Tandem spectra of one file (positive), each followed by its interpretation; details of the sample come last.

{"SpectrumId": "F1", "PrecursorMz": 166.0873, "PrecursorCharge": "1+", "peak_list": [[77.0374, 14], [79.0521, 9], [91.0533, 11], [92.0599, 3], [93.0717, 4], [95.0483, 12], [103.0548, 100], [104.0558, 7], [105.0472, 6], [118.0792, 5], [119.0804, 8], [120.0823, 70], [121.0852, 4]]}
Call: Phenylalanine, NC(Cc1ccccc1)C(=O)O; C9H11NO2, [M+H]+. No standard was run. Estimated probability 0.92. It comes off at 0.6 min.
Candidates for C9H11NO2 [M+H]+, with the chance of each: 0.92 Phenylalanine, NC(Cc1ccccc1)C(=O)O; 0.08 something else

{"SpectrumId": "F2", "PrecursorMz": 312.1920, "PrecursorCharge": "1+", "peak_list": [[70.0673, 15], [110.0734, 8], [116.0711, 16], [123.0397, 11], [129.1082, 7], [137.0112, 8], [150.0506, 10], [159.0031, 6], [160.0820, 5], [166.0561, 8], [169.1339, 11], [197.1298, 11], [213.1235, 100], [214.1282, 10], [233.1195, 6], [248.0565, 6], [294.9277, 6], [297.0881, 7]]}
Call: [M+H]+ of C15H25N3O4: Val-pro-pro, CC(C)C(N)C(=O)N1CCCC1C(=O)N1CCCC1C(=O)O, or an isomer much like it. Estimated probability 0.93. It comes off at 0.8 min.
Candidates for C15H25N3O4 [M+H]+, with the chance of each: 0.93 Val-pro-pro, CC(C)C(N)C(=O)N1CCCC1C(=O)N1CCCC1C(=O)O; 0.07 something else

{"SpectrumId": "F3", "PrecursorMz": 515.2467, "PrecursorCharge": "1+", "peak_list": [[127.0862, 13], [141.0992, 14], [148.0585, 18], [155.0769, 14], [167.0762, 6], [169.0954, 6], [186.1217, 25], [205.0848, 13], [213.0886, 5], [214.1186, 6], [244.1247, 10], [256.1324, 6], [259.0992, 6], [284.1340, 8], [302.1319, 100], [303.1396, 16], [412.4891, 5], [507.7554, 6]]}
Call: Fragment formulas: 244.1247 C5H18N5O6+, 127.0862 C6H11N2O+. C21H35N6O9+; most likely C21H34N6O9 as [M+H]+. No structure assigned. Estimated probability 0.92. It comes off at 1.8 min.
Candidates for C21H34N6O9 [M+H]+, with the chance of each: 0.21 CC(C)C(NC(=O)C(N)CC(N)=O)C(=O)N1CCCC1C(=O)NCC(=O)NC(CCC(=O)O)C(=O)O (in silico); 0.79 something else

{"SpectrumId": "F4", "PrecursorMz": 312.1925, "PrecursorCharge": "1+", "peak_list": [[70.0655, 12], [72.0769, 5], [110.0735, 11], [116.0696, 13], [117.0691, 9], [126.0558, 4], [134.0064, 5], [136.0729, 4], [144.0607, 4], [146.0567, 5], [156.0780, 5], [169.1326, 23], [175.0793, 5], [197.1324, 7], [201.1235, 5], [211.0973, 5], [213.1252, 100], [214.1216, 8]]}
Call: [M+H]+ of C15H25N3O4: Val-pro-pro, CC(C)C(N)C(=O)N1CCCC1C(=O)N1CCCC1C(=O)O, or an isomer much like it. Estimated probability 0.91. It comes off at 1.9 min.
Candidates for C15H25N3O4 [M+H]+, with the chance of each: 0.91 Val-pro-pro, CC(C)C(N)C(=O)N1CCCC1C(=O)N1CCCC1C(=O)O; 0.09 something else

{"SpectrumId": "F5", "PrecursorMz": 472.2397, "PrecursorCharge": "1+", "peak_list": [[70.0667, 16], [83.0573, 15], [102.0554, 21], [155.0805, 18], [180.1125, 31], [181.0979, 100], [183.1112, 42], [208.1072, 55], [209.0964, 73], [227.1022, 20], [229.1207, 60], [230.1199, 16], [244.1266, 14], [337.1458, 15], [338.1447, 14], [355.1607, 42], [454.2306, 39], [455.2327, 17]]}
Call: Peaks explained: 209.0964 C15H13O+, 181.0979 C9H13N2O2+. C20H34N5O8+; most likely C20H33N5O8 as [M+H]+. No structure assigned. Estimated probability 0.94. It comes off at 1.9 min.
Candidates for C20H33N5O8 [M+H]+, with the chance of each: 0.12 CC(C)C(NC(=O)C(CCC(=O)O)NC(=O)C1CCCN1C(=O)C(N)CCC(N)=O)C(=O)O (in silico); 0.88 something else

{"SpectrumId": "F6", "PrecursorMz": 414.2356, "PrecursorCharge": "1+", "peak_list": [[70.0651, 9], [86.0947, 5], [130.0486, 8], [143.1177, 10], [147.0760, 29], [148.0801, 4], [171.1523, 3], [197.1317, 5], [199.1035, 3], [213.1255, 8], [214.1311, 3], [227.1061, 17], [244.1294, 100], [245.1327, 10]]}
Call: C18H32N5O6+; most likely C18H31N5O6 as [M+H]+. No structure assigned. Likely class: Polypeptides. Estimated probability 0.96. It comes off at 1.9 min.
Candidates for C18H31N5O6 [M+H]+, with the chance of each: 0.11 CCC(C)C(NC(=O)CN)C(=O)N1CCCC1C(=O)NC(CCC(N)=O)C(=O)O (in silico); 0.05 CC(C)CC(NC(=O)CN)C(=O)N1CCCC1C(=O)NC(CCC(N)=O)C(=O)O (in silico); 0.84 something else

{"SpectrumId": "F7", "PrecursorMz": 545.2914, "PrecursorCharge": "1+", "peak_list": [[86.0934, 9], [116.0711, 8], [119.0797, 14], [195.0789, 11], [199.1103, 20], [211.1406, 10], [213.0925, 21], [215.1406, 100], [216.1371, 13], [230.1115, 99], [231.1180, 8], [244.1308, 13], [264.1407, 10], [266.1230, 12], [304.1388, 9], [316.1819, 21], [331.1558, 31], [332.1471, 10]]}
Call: C23H41N6O9+; most likely C23H40N6O9 as [M+H]+. No structure assigned. Estimated probability 0.93. It comes off at 1.9 min.

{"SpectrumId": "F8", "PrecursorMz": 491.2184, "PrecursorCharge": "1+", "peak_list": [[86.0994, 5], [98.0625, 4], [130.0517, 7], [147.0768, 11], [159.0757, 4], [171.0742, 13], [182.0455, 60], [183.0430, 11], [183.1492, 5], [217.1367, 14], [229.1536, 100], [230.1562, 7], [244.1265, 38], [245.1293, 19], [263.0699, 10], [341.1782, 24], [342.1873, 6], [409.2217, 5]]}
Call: Main product ions: 244.1265 C10H18N3O4+, 229.1536 C11H21N2O3+, 217.1367 C10H21N2OS+, 182.0455 C8H8NO4+. C20H35N4O8S+; most likely C20H34N4O8S as [M+H]+. No structure assigned. Estimated probability 0.94. It comes off at 2.0 min.

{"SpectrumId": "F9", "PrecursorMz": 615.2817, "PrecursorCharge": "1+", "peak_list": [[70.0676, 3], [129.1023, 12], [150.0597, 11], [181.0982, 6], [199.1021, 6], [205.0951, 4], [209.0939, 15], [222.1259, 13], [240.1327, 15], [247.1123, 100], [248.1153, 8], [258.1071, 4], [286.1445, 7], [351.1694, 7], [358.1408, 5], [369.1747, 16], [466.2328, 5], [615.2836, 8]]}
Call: C26H43N6O9S+; most likely C26H42N6O9S as [M+H]+. No structure assigned. Estimated probability 0.95. It comes off at 2.0 min.
Candidates for C26H42N6O9S [M+H]+, with the chance of each: 0.22 CSCCC(NC(=O)C1CCCN1C(=O)C(CCC(=O)O)NC(=O)C(CCCCN)NC(=O)C1CCC(=O)N1)C(=O)O (in silico); 0.78 something else

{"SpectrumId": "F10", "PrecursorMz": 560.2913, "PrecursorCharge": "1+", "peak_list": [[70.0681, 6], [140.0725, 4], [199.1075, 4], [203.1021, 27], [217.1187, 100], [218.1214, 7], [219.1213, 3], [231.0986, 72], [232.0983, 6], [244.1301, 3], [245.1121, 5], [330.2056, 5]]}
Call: Fragments: 231.0986 C9H15N2O5+, 217.1187 C9H17N2O4+, 203.1021 C8H15N2O4+. C24H42N5O10+; most likely C24H41N5O10 as [M+H]+. No structure assigned. Estimated probability 0.98. It comes off at 2.2 min.
Candidates for C24H41N5O10 [M+H]+, with the chance of each: 0.12 CCC(C)C(NC(=O)C(CCC(=O)O)NC(=O)C(N)C(C)O)C(=O)N1CCCC1C(=O)NC(C(=O)O)C(C)O (in silico); 0.07 CC(C)CC(NC(=O)C(CCC(=O)O)NC(=O)C(N)C(C)O)C(=O)N1CCCC1C(=O)NC(C(=O)O)C(C)O (in silico); 0.81 something else

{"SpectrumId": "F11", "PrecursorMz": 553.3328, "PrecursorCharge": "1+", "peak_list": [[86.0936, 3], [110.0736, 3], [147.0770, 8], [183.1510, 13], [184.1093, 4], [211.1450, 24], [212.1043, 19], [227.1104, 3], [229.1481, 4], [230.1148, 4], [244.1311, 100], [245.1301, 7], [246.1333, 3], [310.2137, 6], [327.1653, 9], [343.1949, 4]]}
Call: C26H45N6O7+; most likely C26H44N6O7 as [M+H]+. No structure assigned. Estimated probability 0.96. It comes off at 2.2 min.
Candidates for C26H44N6O7 [M+H]+, with the chance of each: 0.30 CC(C)CC(N)C(=O)N1CCCC1C(=O)NC(C(=O)N1CCCC1C(=O)NC(CCC(N)=O)C(=O)O)C(C)C; 0.08 CCC(C)C(N)C(=O)N1CCCC1C(=O)NC(C(=O)N1CCCC1C(=O)NC(CCC(N)=O)C(=O)O)C(C)C (in silico); 0.62 something else

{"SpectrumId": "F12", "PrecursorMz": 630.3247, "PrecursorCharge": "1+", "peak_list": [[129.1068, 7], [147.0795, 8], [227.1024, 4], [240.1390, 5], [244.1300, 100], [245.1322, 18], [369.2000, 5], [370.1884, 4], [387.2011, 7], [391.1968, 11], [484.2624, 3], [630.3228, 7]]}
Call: C30H44N7O8+; most likely C30H43N7O8 as [M+H]+. No structure assigned. Likely class: Polypeptides. Estimated probability 0.95. It comes off at 2.2 min.
Candidates for C30H43N7O8 [M+H]+, with the chance of each: 0.23 NCCCCC(NC(=O)C1CCC(=O)N1)C(=O)NC(Cc1ccccc1)C(=O)N1CCCC1C(=O)NC(CCC(N)=O)C(=O)O (in silico); 0.77 something else

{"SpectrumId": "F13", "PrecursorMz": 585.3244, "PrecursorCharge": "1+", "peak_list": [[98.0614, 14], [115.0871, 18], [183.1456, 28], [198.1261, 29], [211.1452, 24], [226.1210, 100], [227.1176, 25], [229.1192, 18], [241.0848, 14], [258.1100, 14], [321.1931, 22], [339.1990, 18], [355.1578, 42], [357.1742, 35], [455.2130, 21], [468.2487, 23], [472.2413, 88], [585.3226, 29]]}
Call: C26H45N6O9+; most likely C26H44N6O9 as [M+H]+. No structure assigned. Estimated probability 0.97. It comes off at 2.3 min.
Candidates for C26H44N6O9 [M+H]+, with the chance of each: 0.11 CC(C)CC(N)C(=O)N1CCCC1C(=O)NC(CCC(N)=O)C(=O)NC(CCC(=O)O)C(=O)NC(C(=O)O)C(C)C (in silico); 0.06 CCC(C)C(N)C(=O)N1CCCC1C(=O)NC(CCC(N)=O)C(=O)NC(CCC(=O)O)C(=O)NC(C(=O)O)C(C)C (in silico); 0.83 something else

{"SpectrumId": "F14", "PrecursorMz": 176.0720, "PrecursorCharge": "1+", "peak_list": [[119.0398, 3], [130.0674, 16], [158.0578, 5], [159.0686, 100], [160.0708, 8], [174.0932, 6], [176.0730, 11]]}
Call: C10H10NO2+; most likely C10H9NO2 as [M+H]+. No structure assigned. Estimated probability 0.95. It comes off at 2.3 min.
Candidates for C10H9NO2 [M+H]+, with the chance of each: 0.17 Cc1cc(O)c2ccccc2[n+]1[O-] (in silico); 0.83 something else

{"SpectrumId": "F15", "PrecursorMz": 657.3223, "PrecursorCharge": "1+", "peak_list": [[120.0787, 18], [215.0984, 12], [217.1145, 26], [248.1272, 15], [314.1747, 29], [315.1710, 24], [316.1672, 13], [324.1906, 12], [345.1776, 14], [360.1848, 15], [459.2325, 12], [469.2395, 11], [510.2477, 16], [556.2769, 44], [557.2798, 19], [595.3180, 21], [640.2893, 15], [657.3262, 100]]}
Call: Composition C30H46N6NaO9+; not identified further. Another ion of the same compound would help confirm this. Estimated probability 0.95. It comes off at 2.4 min.

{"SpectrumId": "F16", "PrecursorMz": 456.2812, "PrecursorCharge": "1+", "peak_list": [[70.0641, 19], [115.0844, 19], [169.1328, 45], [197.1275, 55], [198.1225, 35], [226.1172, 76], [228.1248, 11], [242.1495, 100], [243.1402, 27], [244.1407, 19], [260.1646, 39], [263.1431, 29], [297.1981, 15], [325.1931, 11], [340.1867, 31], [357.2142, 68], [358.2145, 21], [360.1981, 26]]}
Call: C21H38N5O6+; most likely C21H37N5O6 as [M+H]+. No structure assigned. Estimated probability 0.92. It comes off at 2.4 min.
Candidates for C21H37N5O6 [M+H]+, with the chance of each: 0.15 CC(C)CC(NC(=O)C(CCC(N)=O)NC(=O)C1CCCN1C(=O)C(N)C(C)C)C(=O)O (in silico); 0.05 CCC(C)C(NC(=O)C(CCC(N)=O)NC(=O)C1CCCN1C(=O)C(N)C(C)C)C(=O)O (in silico); 0.80 something else

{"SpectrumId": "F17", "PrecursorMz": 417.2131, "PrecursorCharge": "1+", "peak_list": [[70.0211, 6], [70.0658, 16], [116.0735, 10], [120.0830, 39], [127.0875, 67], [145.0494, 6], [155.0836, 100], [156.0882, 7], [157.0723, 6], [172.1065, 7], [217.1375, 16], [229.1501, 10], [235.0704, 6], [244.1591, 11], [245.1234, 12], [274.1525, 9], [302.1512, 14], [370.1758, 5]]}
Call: C21H29N4O5+; most likely C21H28N4O5 as [M+H]+. No structure assigned. Likely class: Polypeptides. Estimated probability 0.92. It comes off at 2.5 min.
Candidates for C21H28N4O5 [M+H]+, with the chance of each: 0.21 NCC(=O)N1CCCC1C(=O)NC(Cc1ccccc1)C(=O)N1CCCC1C(=O)O (in silico); 0.79 something else

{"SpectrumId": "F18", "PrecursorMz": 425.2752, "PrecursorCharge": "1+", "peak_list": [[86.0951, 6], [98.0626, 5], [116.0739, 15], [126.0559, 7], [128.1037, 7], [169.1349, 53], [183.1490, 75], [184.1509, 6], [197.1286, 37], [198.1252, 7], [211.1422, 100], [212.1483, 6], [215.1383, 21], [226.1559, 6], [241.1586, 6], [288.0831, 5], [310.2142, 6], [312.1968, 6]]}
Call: C21H37N4O5+; most likely C21H36N4O5 as [M+H]+. No structure assigned. Estimated probability 0.96. It comes off at 2.5 min.
Candidates for C21H36N4O5 [M+H]+, with the chance of each: 0.14 CC(C)CC(N)C(=O)N1CCCC1C(=O)NC(C(=O)N1CCCC1C(=O)O)C(C)C (in silico); 0.04 CCC(C)C(N)C(=O)N1CCCC1C(=O)NC(C(=O)N1CCCC1C(=O)O)C(C)C (in silico); 0.82 something else

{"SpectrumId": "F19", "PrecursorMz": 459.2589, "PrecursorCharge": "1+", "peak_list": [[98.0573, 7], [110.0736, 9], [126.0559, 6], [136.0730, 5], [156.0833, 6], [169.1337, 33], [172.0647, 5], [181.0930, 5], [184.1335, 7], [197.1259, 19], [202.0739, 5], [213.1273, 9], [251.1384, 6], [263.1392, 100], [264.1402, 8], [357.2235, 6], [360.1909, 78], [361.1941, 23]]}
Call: Fragment formulas: 360.1909 C19H26N3O4+, 263.1392 C14H19N2O3+, 213.1273 C15H17O+, 197.1259 C5H17N4O4+, 184.1335 C10H18NO2+, 169.1337 C9H17N2O+. C24H35N4O5+; most likely C24H34N4O5 as [M+H]+. No structure assigned. Estimated probability 0.94. It comes off at 2.5 min.
Candidates for C24H34N4O5 [M+H]+, with the chance of each: 0.23 CC(C)C(N)C(=O)N1CCCC1C(=O)N1CCCC1C(=O)NC(Cc1ccccc1)C(=O)O (in silico); 0.77 something else

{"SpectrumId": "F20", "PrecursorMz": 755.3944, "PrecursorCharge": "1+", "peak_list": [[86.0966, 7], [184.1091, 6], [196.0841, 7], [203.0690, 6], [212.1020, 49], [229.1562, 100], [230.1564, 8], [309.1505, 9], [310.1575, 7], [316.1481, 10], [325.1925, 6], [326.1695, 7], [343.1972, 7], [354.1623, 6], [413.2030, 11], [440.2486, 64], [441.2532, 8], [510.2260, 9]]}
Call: Assigned ions: 230.1564 C15H20NO+, 212.1020 C9H14N3O3+, 196.0841 C7H10N5O2+, 86.0966 C5H12N+. C33H55N8O12+; most likely C33H54N8O12 as [M+H]+. No structure assigned. Estimated probability 0.96. It comes off at 2.6 min.

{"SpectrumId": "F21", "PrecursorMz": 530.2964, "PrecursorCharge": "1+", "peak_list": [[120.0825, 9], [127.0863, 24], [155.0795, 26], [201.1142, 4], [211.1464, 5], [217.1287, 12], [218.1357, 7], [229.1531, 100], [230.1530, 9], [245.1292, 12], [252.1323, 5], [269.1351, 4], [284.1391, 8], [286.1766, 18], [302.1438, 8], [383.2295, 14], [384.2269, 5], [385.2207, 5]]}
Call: Peaks explained: 229.1531 C11H21N2O3+, 127.0863 C6H11N2O+. C27H40N5O6+; most likely C27H39N5O6 as [M+H]+. No structure assigned. Estimated probability 0.96. It comes off at 2.7 min.
Candidates for C27H39N5O6 [M+H]+, with the chance of each: 0.30 CCC(C)C(NC(=O)C1CCCN1C(=O)CNC(=O)C1CCCN1C(=O)C(N)Cc1ccccc1)C(=O)O; 0.07 CC(C)CC(NC(=O)C1CCCN1C(=O)CNC(=O)C1CCCN1C(=O)C(N)Cc1ccccc1)C(=O)O (in silico); 0.63 something else

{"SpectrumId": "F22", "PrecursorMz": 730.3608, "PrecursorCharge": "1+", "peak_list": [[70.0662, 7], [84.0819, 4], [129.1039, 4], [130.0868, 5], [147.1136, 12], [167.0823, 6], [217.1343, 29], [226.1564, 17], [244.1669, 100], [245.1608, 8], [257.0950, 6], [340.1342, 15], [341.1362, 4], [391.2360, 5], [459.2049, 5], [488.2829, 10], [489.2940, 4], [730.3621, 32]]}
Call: C35H52N7O8S+; most likely C35H51N7O8S as [M+H]+. No structure assigned. Likely class: Polypeptides. Estimated probability 0.98. It comes off at 2.7 min.
Candidates for C35H51N7O8S [M+H]+, with the chance of each: 0.22 CSCCC(NC(=O)C1CCC(=O)N1)C(=O)N1CCCC1C(=O)NC(Cc1ccccc1)C(=O)N1CCCC1C(=O)NC(CCCCN)C(=O)O (in silico); 0.78 something else

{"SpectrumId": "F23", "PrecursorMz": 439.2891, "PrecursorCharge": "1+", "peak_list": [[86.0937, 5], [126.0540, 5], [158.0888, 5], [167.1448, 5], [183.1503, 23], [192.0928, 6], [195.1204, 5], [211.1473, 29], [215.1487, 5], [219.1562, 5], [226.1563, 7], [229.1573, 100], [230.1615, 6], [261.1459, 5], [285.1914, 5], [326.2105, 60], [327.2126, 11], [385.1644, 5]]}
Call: Fragment formulas: 211.1473 C16H19+, 183.1503 C10H19N2O+, 126.0540 C6H8NO2+. C22H39N4O5+; most likely C22H38N4O5 as [M+H]+. No structure assigned. Likely class: Polypeptides. Estimated probability 0.94. It comes off at 2.9 min.
Candidates for C22H38N4O5 [M+H]+, with the chance of each: 0.13 CC(C)CC(N)C(=O)N1CCCC1C(=O)N1CCCC1C(=O)NC(CC(C)C)C(=O)O; 0.06 CCC(C)C(N)C(=O)N1CCCC1C(=O)N1CCCC1C(=O)NC(CC(C)C)C(=O)O (in silico); 0.05 CCC(C)C(N)C(=O)N1CCCC1C(=O)N1CCCC1C(=O)NC(C(=O)O)C(C)CC (in silico); 0.04 CCC(C)C(NC(=O)C1CCCN1C(=O)C1CCCN1C(=O)C(N)CC(C)C)C(=O)O (in silico); 0.72 something else

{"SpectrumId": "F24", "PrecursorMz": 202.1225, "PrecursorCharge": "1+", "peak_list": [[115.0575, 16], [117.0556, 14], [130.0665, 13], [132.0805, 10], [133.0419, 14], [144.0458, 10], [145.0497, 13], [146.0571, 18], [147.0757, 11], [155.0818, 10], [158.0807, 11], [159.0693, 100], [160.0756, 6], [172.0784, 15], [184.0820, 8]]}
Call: Peaks explained: 144.0458 C9H6NO+, 132.0805 C9H10N+, 130.0665 C9H8N+. C13H16NO+; most likely C13H15NO as [M+H]+. No structure assigned. Estimated probability 0.92. It comes off at 2.9 min.
Candidates for C13H15NO [M+H]+, with the chance of each: 0.44 2-butyl-1H-quinolin-4-one, CCCCc1cc(=O)c2ccccc2[nH]1; 0.05 3-butyl-2H-isoquinolin-1-one, CCCCc1cc2ccccc2c(=O)[nH]1; 0.03 2-(2-methylpropyl)-1H-quinolin-4-one, CC(C)Cc1cc(=O)c2ccccc2[nH]1; 0.48 something else

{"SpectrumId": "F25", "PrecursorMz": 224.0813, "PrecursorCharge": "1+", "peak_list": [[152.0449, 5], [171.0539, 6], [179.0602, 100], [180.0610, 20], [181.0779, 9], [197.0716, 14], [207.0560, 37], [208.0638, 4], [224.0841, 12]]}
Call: Fragment formulas: 207.0560 C13H7N2O+, 179.0602 C12H7N2+. phenazine-1-carboxamide, NC(=O)c1cccc2nc3ccccc3nc12; C13H9N3O, [M+H]+. No standard was run. Estimated probability 0.94. It comes off at 3.1 min.
Candidates for C13H9N3O [M+H]+, with the chance of each: 0.94 phenazine-1-carboxamide, NC(=O)c1cccc2nc3ccccc3nc12; 0.06 something else

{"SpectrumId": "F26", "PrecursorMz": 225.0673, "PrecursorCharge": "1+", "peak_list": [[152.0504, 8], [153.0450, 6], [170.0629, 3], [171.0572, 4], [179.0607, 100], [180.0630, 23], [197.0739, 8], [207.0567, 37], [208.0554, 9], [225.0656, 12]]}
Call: Fragment formulas: 207.0567 C13H7N2O+, 179.0607 C12H7N2+, 152.0504 C11H6N+. phenazine-1-carboxylic acid, O=C(O)c1cccc2nc3ccccc3nc12; C13H8N2O2, [M+H]+. No standard was run. Estimated probability 1.00. It comes off at 3.4 min.
Candidates for C13H8N2O2 [M+H]+, with the chance of each: 1.00 phenazine-1-carboxylic acid, O=C(O)c1cccc2nc3ccccc3nc12; 0.00 something else

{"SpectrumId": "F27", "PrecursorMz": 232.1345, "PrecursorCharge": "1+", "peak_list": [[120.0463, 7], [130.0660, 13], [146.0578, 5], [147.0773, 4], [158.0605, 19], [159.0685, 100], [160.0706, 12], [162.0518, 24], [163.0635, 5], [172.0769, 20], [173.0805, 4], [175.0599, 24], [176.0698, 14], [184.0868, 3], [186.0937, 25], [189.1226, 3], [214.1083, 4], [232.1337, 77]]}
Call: Assigned ions: 172.0769 C11H10NO+, 158.0605 C10H8NO+. C14H18NO2+; most likely C14H17NO2 as [M+H]+. No structure assigned. Likely class: Quinolines and derivatives. Estimated probability 0.98. It comes off at 3.4 min.
Candidates for C14H17NO2 [M+H]+, with the chance of each: 0.50 1-hydroxy-2-pentylquinolin-4-one, CCCCCc1cc(=O)c2ccccc2n1O; 0.50 something else

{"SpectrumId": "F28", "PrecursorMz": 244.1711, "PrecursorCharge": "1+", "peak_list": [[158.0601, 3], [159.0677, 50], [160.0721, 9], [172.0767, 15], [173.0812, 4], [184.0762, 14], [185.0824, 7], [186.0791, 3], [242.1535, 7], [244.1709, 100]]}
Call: Assigned ions: 172.0767 C11H10NO+, 158.0601 C10H8NO+. HHQ, CCCCCCCc1cc(=O)c2ccccc2[nH]1; C16H21NO, [M+H]+. No standard was run. Estimated probability 0.96. It comes off at 4.0 min.
Candidates for C16H21NO [M+H]+, with the chance of each: 0.96 HHQ, CCCCCCCc1cc(=O)c2ccccc2[nH]1; 0.04 something else

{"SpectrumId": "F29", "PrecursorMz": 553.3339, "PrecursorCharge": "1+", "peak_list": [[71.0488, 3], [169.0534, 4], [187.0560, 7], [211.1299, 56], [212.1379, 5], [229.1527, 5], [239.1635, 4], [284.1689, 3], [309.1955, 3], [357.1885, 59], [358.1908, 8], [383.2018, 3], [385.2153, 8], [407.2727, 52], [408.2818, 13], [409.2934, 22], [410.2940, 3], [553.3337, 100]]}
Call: C28H50NaO9+; most likely C28H50O9 as [M+Na]+. No structure assigned. Estimated probability 0.94. It comes off at 5.6 min.
Candidates for C28H50O9 [M+Na]+, with the chance of each: 0.19 CCCCCCC=CCC(CC(=O)OC(CCCCCCC)CC(=O)O)OC1OC(C)C(O)C(O)C1O; 0.10 CCCCCCCC=CC(CC(=O)O)OC(=O)CC(CCCCCCC)OC1OC(C)C(O)C(O)C1O (in silico); 0.71 something else

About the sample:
Organism: Pseudomonas aeruginosa
Mass spectrometer: microTOF LC
Preparation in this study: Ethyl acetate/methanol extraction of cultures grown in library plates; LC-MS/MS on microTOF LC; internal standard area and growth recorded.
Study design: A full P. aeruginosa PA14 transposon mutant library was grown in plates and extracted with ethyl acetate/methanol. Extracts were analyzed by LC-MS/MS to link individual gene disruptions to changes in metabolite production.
Extract: ethyl acetate/methanol
Strain: PA14
Genotype: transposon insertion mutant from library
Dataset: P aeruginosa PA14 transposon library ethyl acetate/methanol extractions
